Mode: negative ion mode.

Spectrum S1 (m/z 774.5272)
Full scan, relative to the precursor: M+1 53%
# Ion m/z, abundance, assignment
103.0728, 289, 
116.9727, 71, C3H2O3P-
117.0441, 192, 
120.0786, 109, 
141.0136, 183, 
227.1990, 117, C14H27O2-
227.9306, 272, 
255.2301, 154, C16H31O2-
269.2453, 291, C17H33O2-
281.2490, 153, C18H33O2-
294.1855, 129, 
324.1862, 67, 
339.1051, 95, 
399.3331, 59, 
401.2461, 69, 
412.9960, 80, 
417.2460, 85, 
424.2491, 71, 
528.9563, 65, 
529.0441, 74, 
535.7876, 93, 
553.0491, 110, 
572.9858, 129, 
578.4220, 98, 
588.1406, 195, 
597.1414, 160, 
612.4726, 133, C35H67NO5P-
647.9621, 77, 
648.9656, 199, 
656.8593, 63, 
683.2669, 53, 
687.4970, 639, 
688.4840, 157, 
693.2881, 70, 
738.4298, 104, 
774.5269, 999, C41H77NO10P- precursor
Result: [M-H]- of PS 17:0_18:1, C41H78NO10P (rule-based lipid annotation). Double-bond positions are not determined. Eluted at 508 s. Energy setting: 20.

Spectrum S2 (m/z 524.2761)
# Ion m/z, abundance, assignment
59.0126, 93, C2H3O2-
99.0434, 221, C5H7O2-
111.0457, 199, C6H7O2-
117.9744, 33, 
121.1032, 107, C9H13-
127.8940, 101, 
152.9982, 58, 
160.1863, 55, 
165.8514, 84, 
177.1633, 81, C13H21-
207.0257, 97, 
208.1773, 72, 
214.0492, 189, 
263.8404, 28, 
268.1931, 209, C15H26NO3-
283.2414, 477, C21H31-
283.2753, 77, 
284.2470, 49, 
297.2463, 60, 
325.1758, 166, C14H30O6P-
327.2311, 999, 
331.8512, 138, 
359.3267, 81, 
388.8125, 91, 
448.3529, 57, 
464.9565, 122, 
468.8838, 53, 
486.1050, 131, 
500.8488, 89, 
524.2761, 69, C27H43NO7P- precursor
Result: Lipid: LPE 22:6 (C27H44NO7P, [M-H]-). Eluted at 123 s. Energy setting: 20.

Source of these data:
Organism listed for the study: Mesocricetus auratus
Instrument: Agilent 6545 QTOF
Sample metadata: material: Brain; chromatography: Reversed phase; Agilent InfinityLab Poroshell 120 EC-C18 (100 x 3mm,2.7um)
Dataset: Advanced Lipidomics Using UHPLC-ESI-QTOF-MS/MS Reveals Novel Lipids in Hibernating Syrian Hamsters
